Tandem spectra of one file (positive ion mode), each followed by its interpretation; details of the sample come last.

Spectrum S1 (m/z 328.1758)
123.044:1 132.102:1 137.060:1 166.123:9[C10H16NO+] 197.080:1 210.112:1 212.128:100[C11H18NO3+] 213.132:7 238.143:1 255.120:1 264.159:2 282.170:24[C15H24NO4+] 283.173:3 292.154:2 310.165:7[C16H24NO5+] 311.106:1 328.176:38[C16H26NO6+ precursor]
Call: Likely formula C16H25NO6 ([M+H]+, ion C16H26NO6+). Observed at 196 s.

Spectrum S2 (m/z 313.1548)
130.065:1 168.081:1 184.112:3 194.096:2 196.112:35[C14H14N+] 197.115:3 198.128:6[C14H16N+] 208.112:6[C15H14N+] 210.128:4 212.107:13[C14H14NO+] 224.131:2 225.139:49[C15H17N2+] 226.123:2 226.142:5 236.107:22[C16H14NO+] 237.110:2 250.123:5[C17H16NO+] 253.134:3 254.118:100[C16H16NO2+] 255.121:12 267.149:23[C17H19N2O+] 268.153:3 271.108:3 271.144:2 295.144:2 296.128:2 313.154:2[C18H21N2O3+ precursor]
Call: Likely formula C18H20N2O3 ([M+H]+, ion C18H21N2O3+). Observed at 216 s.
Structure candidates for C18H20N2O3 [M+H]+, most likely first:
C=C(C)C=Cc1cccc2c(CC(NC(C)=O)C(=O)O)c[nH]c12 (in silico): 0.16
none of these: 0.84

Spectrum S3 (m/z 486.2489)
105.070:6[C8H9+] 107.086:35[C8H11+] 131.085:8[C10H11+] 159.081:19[C11H11O+] 159.117:99[C12H15+] 160.120:9 161.133:8[C12H17+] 169.101:10[C13H13+] 172.088:36[C12H12O+•] 187.112:100[C13H15O+] 189.091:6[C12H13O2+] 191.071:6[C11H11O3+] 209.078:9 216.138:6[C14H18NO+] 233.081:10[C13H13O4+] 246.112:7[C14H16NO3+] 258.112:8[C15H16NO3+] 260.091:9[C14H14NO4+] 262.070:7[C13H12NO5+] 264.087:9[C13H14NO5+] 268.097:9[C16H14NO3+] 276.123:7[C15H18NO4+] 286.107:6[C16H16NO4+] 288.122:6[C16H18NO4+] 300.123:10[C17H18NO4+] 318.133:7[C17H20NO5+] 328.118:10[C18H18NO5+] 330.133:6[C18H20NO5+] 346.129:30[C18H20NO6+] 376.191:6[C24H26NO3+] 394.201:9[C24H28NO4+] 404.185:6[C25H26NO4+] 436.211:26[C26H30NO5+] 437.216:7 454.223:35[C26H32NO6+] 455.226:9
Call: Likely formula C27H35NO7 ([M+H]+, ion C27H36NO7+). Observed at 227 s.

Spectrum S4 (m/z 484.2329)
105.070:9[C8H9+] 107.086:100[C8H11+] 109.065:9[C7H9O+] 123.080:8[C8H11O+] 131.085:10[C10H11+] 157.101:11[C12H13+] 159.117:72[C12H15+] 172.088:25[C12H12O+•] 185.096:17[C13H13O+] 187.112:38[C13H15O+] 200.107:10[C13H14NO+] 202.122:13[C13H16NO+] 214.123:15[C14H16NO+] 242.117:12[C15H16NO2+] 262.071:25[C13H12NO5+] 264.087:12[C13H14NO5+] 274.071:9[C14H12NO5+] 276.086:9[C14H14NO5+] 279.125:8 280.096:8[C17H14NO3+] 283.238:14 288.123:12[C16H18NO4+] 298.107:9[C17H16NO4+] 316.118:17[C17H18NO5+] 318.133:12[C17H20NO5+] 344.112:21[C18H18NO6+] 350.138:10[C21H20NO4+] 351.300:8 358.128:9[C19H20NO6+] 368.148:11[C21H22NO5+] 374.175:8[C24H24NO3+] 376.139:33[C19H22NO7+] 415.299:12 421.354:89 434.195:16[C26H28NO5+] 452.207:34[C26H30NO6+]
Call: The ion is C27H34NO7+. Observed at 284 s.

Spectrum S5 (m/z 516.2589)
105.070:5[C8H9+] 107.086:30[C8H11+] 109.065:5[C7H9O+] 119.086:5[C9H11+] 131.086:8[C10H11+] 133.101:5[C10H13+] 137.096:5[C9H13O+] 149.096:8[C10H13O+] 157.101:7[C12H13+] 159.080:8[C11H11O+] 159.117:100[C12H15+] 160.120:6 161.132:5[C12H17+] 169.101:5[C13H13+] 172.088:11[C12H12O+•] 173.096:6[C12H13O+] 175.112:7[C12H15O+] 182.045:7[C8H8NO4+] 184.061:9[C8H10NO4+] 185.096:9[C13H13O+] 187.112:37[C13H15O+] 191.143:29[C13H19O+] 204.066:10[C11H10NO3+] 206.081:6[C11H12NO3+] 214.122:6[C14H16NO+] 236.092:12[C12H14NO4+] 262.071:11[C13H12NO5+] 264.087:5[C13H14NO5+] 270.113:5[C16H16NO3+] 276.087:7[C14H14NO5+] 298.108:6[C17H16NO4+] 316.118:7[C17H18NO5+] 376.139:11[C19H22NO7+] 434.196:10[C26H28NO5+] 452.207:13[C26H30NO6+] 484.233:6[C27H34NO7+]
Call: The ion is C28H38NO8+. Observed at 290 s.

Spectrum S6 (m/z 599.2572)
159.117:3 187.112:2 204.115:1 238.120:1 291.084:3 320.110:1 326.100:1 376.139:1 399.129:3 400.135:1 414.152:7[C20H25NNaO7+] 422.157:2 426.153:1 456.179:1 458.178:9 474.189:4 478.220:3 488.204:5 491.190:1 506.215:100 507.218:15 508.230:2 510.246:2 520.231:3 523.242:4 538.241:58[C28H37NNaO8+] 539.244:10 555.268:5[C28H40N2NaO8+] 567.232:1 599.258:26[C29H40N2NaO10+ precursor]
Call: Likely formula C29H40N2O10 ([M+Na]+, ion C29H40N2NaO10+). Observed at 291 s.
Structure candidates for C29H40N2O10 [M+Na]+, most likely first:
Geldanamycin B, COC1=C2CC(C)CC(OC)C(O)C(C)C=C(C)C(OC(N)=O)C(OC)C=CC=C(C)C(=O)NC(=C2O)C(=O)C1=O: 0.08
COC1=C2CC(C)CC(OC)C(O)C(C)(O)C=C(C)C(OC(N)=O)C(OC)C=CC=C(C)C(=O)NC(=CC1=O)C2=O: 0.07
none of these: 0.85

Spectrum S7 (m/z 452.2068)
101.060:8[C5H9O2+] 107.085:36[C8H11+] 109.065:14[C7H9O+] 111.080:9[C7H11O+] 113.060:16[C6H9O2+] 119.085:8[C9H11+] 123.080:9[C8H11O+] 131.086:8[C10H11+] 157.101:9[C12H13+] 159.080:8[C11H11O+] 159.117:53[C12H15+] 185.096:9[C13H13O+] 187.112:29[C13H15O+] 200.107:9[C13H14NO+] 248.092:9[C13H14NO4+] 264.087:7[C13H14NO5+] 266.102:9[C13H16NO5+] 269.153:10[C18H21O2+] 303.102:9[C20H15O3+] 312.122:7[C18H18NO4+] 316.118:15[C17H18NO5+] 318.133:26[C17H20NO5+] 328.118:7[C18H18NO5+] 330.133:8[C18H20NO5+] 344.113:14[C18H18NO6+] 346.129:13[C18H20NO6+] 374.175:12[C24H24NO3+] 388.192:7[C25H26NO3+] 392.363:7 406.201:12[C25H28NO4+] 416.188:7[C26H26NO4+] 420.181:11[C25H26NO5+] 424.212:8[C25H30NO5+] 434.196:24[C26H28NO5+] 435.201:7 452.207:100[C26H30NO6+ precursor]
Call: The ion is C26H30NO6+. Observed at 291 s.

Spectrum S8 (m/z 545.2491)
105.070:14[C8H9+] 107.086:66[C8H11+] 109.065:22[C7H9O+] 113.060:14[C6H9O2+] 123.080:21[C8H11O+] 131.086:13[C10H11+] 135.080:16[C9H11O+] 157.101:14[C12H13+] 159.081:18[C11H11O+] 159.117:100[C12H15+] 172.088:15[C12H12O+•] 175.075:16[C11H11O2+] 185.096:20[C13H13O+] 187.112:61[C13H15O+] 200.107:13[C13H14NO+] 206.081:15[C11H12NO3+] 209.079:13 214.123:12[C14H16NO+] 262.071:36[C13H12NO5+] 267.121:12 274.070:13[C14H12NO5+] 276.087:19[C14H14NO5+] 284.092:12[C16H14NO4+] 298.107:15[C17H16NO4+] 302.102:14[C16H16NO5+] 314.102:14[C17H16NO5+] 344.113:16[C18H18NO6+] 346.129:14[C18H20NO6+] 368.150:15[C21H22NO5+] 374.176:17 376.140:25[C19H22NO7+] 406.202:16[C25H28NO4+] 424.212:17[C25H30NO5+] 434.196:25[C26H28NO5+] 452.207:58[C26H30NO6+] 453.211:18
Call: Likely formula C28H36N2O9 ([M+H]+, ion C28H37N2O9+). Observed at 292 s.

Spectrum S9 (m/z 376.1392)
101.060:17[C5H9O2+] 107.086:14[C8H11+] 109.065:14[C7H9O+] 111.081:18[C7H11O+] 113.060:41[C6H9O2+] 115.075:32[C6H11O2+] 120.066:13[C4H10NO3+] 123.081:32[C8H11O+] 127.075:9[C7H11O2+] 137.096:16[C9H13O+] 139.076:11[C8H11O2+] 141.091:11[C8H13O2+] 157.086:17[C8H13O3+] 169.086:22[C9H13O3+] 191.070:18[C11H11O3+] 200.107:20[C13H14NO+] 226.086:13[C14H12NO2+] 228.102:19[C14H14NO2+] 232.061:13[C12H10NO4+] 234.077:13[C12H12NO4+] 240.102:17[C15H14NO2+] 256.097:24[C15H14NO3+] 258.076:9[C14H12NO4+] 260.128:100[C15H18NO3+] 262.071:42[C13H12NO5+] 266.081:20[C16H12NO3+] 270.112:23[C16H16NO3+] 284.091:26[C16H14NO4+] 288.123:38[C16H18NO4+] 298.107:20[C17H16NO4+] 302.103:10[C16H16NO5+] 312.087:24[C17H14NO5+] 316.118:39[C17H18NO5+] 326.101:14[C18H16NO5+] 344.113:10[C18H18NO6+] 376.139:26[C19H22NO7+ precursor]
Call: The ion is C19H22NO7+. Observed at 292 s.

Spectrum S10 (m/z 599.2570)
101.060:2 107.085:4[C8H11+] 113.060:3 115.075:3 123.041:2 123.080:3 159.117:4 167.139:2 187.112:6[C13H15O+] 291.084:3 320.109:2 363.098:2 375.305:2 378.349:3 388.137:2 399.131:2 414.151:7[C20H25NNaO7+] 422.156:2 430.493:2 458.178:6[C22H29NNaO8+] 474.188:5 478.219:2 488.204:3 506.215:100 507.217:19 510.246:2 520.230:4[C28H35NNaO7+] 523.242:6 538.241:53[C28H37NNaO8+] 539.245:11 555.267:6[C28H40N2NaO8+] 567.357:4 599.257:27[C29H40N2NaO10+ precursor]
Call: Likely formula C29H40N2O10 ([M+Na]+, ion C29H40N2NaO10+). Observed at 296 s.
Structure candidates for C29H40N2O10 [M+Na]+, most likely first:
Geldanamycin B, COC1=C2CC(C)CC(OC)C(O)C(C)C=C(C)C(OC(N)=O)C(OC)C=CC=C(C)C(=O)NC(=C2O)C(=O)C1=O: 0.08
COC1=C2CC(C)CC(OC)C(O)C(C)(O)C=C(C)C(OC(N)=O)C(OC)C=CC=C(C)C(=O)NC(=CC1=O)C2=O: 0.07
none of these: 0.85

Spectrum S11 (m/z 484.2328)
107.086:100[C8H11+] 109.065:7[C7H9O+] 113.060:9[C6H9O2+] 115.075:9[C6H11O2+] 123.080:10[C8H11O+] 131.070:9[C6H11O3+] 131.086:11[C10H11+] 157.101:11[C12H13+] 159.117:69[C12H15+] 169.101:10[C13H13+] 172.088:19[C12H12O+•] 185.096:13[C13H13O+] 187.112:44[C13H15O+] 200.107:10[C13H14NO+] 202.123:17[C13H16NO+] 212.107:8[C14H14NO+] 214.123:17[C14H16NO+] 242.117:13[C15H16NO2+] 262.071:28[C13H12NO5+] 264.086:14[C13H14NO5+] 266.081:9[C16H12NO3+] 274.070:13[C14H12NO5+] 279.125:9 284.092:9[C16H14NO4+] 288.123:11[C16H18NO4+] 298.107:9[C17H16NO4+] 316.118:21[C17H18NO5+] 318.133:11[C17H20NO5+] 326.102:9[C18H16NO5+] 344.112:14[C18H18NO6+] 358.128:8[C19H20NO6+] 368.149:9[C21H22NO5+] 374.174:7[C24H24NO3+] 376.139:33[C19H22NO7+] 434.195:18[C26H28NO5+] 452.207:28[C26H30NO6+]
Call: The ion is C27H34NO7+. Observed at 297 s.

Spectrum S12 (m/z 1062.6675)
364.332:1 627.450:1 887.353:1 910.862:1 922.636:1 940.649:2 944.637:1 957.639:1 958.657:10[C50H92N3O14+] 959.660:2 964.644:2 976.667:1 982.657:9[C52H92N3O14+] 983.661:2 999.650:1 1000.668:20[C52H94N3O15+] 1001.671:6 1008.629:1 1012.879:1 1017.660:2 1018.678:73[C52H96N3O16+] 1019.682:21 1026.646:6[C53H92N3O16+] 1027.650:2 1043.651:1 1044.657:16[C53H94N3O17+] 1045.660:5 1062.668:100[C53H96N3O18+ precursor]
Call: The ion is C53H96N3O18+. This ion alone may not settle the call. Observed at 311 s.

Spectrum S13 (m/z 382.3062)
123.080:1[C8H11O+] 226.216:1[C14H28NO+] 251.212:3[C15H27N2O+] 282.254:14[C16H32N3O+] 283.257:1 290.248:1[C19H32NO+] 290.698:1 308.258:1[C19H34NO2+] 315.243:1[C20H31N2O+] 326.269:4[C19H36NO3+] 327.272:1 365.281:1[C21H37N2O3+] 382.306:100[C21H40N3O3+ precursor]
Call: Likely formula C21H39N3O3 ([M+H]+, ion C21H40N3O3+). Observed at 316 s.

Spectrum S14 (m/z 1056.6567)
341.296:1 358.323:3 622.442:2 674.512:1 678.469:1 696.485:2 898.606:1 916.625:3 917.632:1 934.636:3 938.627:1 951.625:1 952.646:16[C51H90N3O13+] 953.649:3 958.636:2 970.657:2 976.646:11[C53H90N3O13+] 977.651:3 993.644:1 994.657:27[C53H92N3O14+] 995.659:7 1002.628:2 1011.658:5 1012.668:92[C53H94N3O15+] 1013.671:31 1020.638:7[C54H90N3O15+] 1021.640:2 1038.646:18[C54H92N3O16+] 1039.651:4 1056.657:100[C54H94N3O17+ precursor]
Call: Likely formula C54H93N3O17 ([M+H]+, ion C54H94N3O17+). Observed at 324 s.
Structure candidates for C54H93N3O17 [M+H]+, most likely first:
TMC 34, CNC(=N)NCCCC=CCCC=C(C)CC(C)C1OC(=O)C=CC(C)C(O)CC(O)C(C)C(O)CCC(C)C(O)CC2(O)OC(CC(OC(=O)CC(=O)O)CC(O)CC(O)C(C)C(O)C=CC1C)CC(O)C2O: 0.52
none of these: 0.48

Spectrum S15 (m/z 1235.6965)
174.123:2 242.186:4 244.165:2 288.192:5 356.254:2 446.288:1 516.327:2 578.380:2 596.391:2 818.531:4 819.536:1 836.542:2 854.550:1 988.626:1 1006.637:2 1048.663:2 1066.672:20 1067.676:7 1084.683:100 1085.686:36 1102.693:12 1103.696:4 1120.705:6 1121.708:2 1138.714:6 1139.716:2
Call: No confident match or formula. Observed at 356 s.

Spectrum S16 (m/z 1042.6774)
329.295:1 343.311:2 344.305:2 360.337:3 676.527:1 884.636:3 902.649:3 903.650:1 920.661:3 938.669:18[C51H92N3O12+] 939.672:5 940.646:2 944.658:6 945.661:2 956.678:2 962.666:9[C53H92N3O12+] 963.670:3 979.668:1 980.677:17[C53H94N3O13+] 981.680:5 988.647:5[C54H90N3O13+] 989.652:2 997.676:4 998.689:99[C53H96N3O14+] 999.693:30 1006.655:9[C54H92N3O14+] 1007.657:3 1024.664:17[C54H94N3O15+] 1025.663:5 1042.678:100[C54H96N3O16+ precursor]
Call: Likely formula C54H95N3O16 ([M+H]+, ion C54H96N3O16+). Observed at 357 s.

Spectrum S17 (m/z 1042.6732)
329.295:1 343.310:2 360.337:2 676.526:1 884.636:7[C51H86N3O9+] 885.642:2 902.647:5[C51H88N3O10+] 903.649:1 920.662:3 938.669:16[C51H92N3O12+] 939.673:4 940.643:1 944.658:9 945.661:3 956.672:1 962.664:12[C53H92N3O12+] 963.661:4 979.667:1 980.672:24 981.672:6 988.647:10[C54H90N3O13+] 989.650:3 997.675:3 998.689:93[C53H96N3O14+] 999.692:28 1006.652:14[C54H92N3O14+] 1007.656:5 1024.660:25 1025.662:8 1042.676:100[C54H96N3O16+ precursor]
Call: Likely formula C54H95N3O16 ([M+H]+, ion C54H96N3O16+). Observed at 377 s.

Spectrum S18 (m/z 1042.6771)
329.295:1 343.311:2 360.337:2 676.528:1 884.636:7[C51H86N3O9+] 885.641:2 902.648:6 903.649:2 920.660:3 926.646:1 938.669:16[C51H92N3O12+] 939.671:4 940.646:2 944.657:11[C53H90N3O11+] 945.661:3 956.677:1 962.669:13[C53H92N3O12+] 963.671:5 980.679:23[C53H94N3O13+] 981.681:7 988.647:10[C54H90N3O13+] 989.650:4 997.675:3 998.689:99[C53H96N3O14+] 999.693:32 1006.658:14[C54H92N3O14+] 1007.661:5 1024.667:25[C54H94N3O15+] 1025.671:9 1042.678:100[C54H96N3O16+ precursor]
Call: Likely formula C54H95N3O16 ([M+H]+, ion C54H96N3O16+). Observed at 378 s.

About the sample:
Source: Streptomyces sp.
Acquired on: Q Exactive
Study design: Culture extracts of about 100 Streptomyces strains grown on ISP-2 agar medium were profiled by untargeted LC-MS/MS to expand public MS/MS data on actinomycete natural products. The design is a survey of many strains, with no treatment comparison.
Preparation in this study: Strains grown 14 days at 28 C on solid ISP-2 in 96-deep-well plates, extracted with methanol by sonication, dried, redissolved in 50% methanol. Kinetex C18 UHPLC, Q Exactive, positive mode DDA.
Sample metadata: material: culture extract; method: C18 reversed phase, positive mode DDA, Q Exactive; medium: ISP-2 agar; extract: methanol; time: 14 days
Study: 100 actinobacteria strains in ISP-2 media
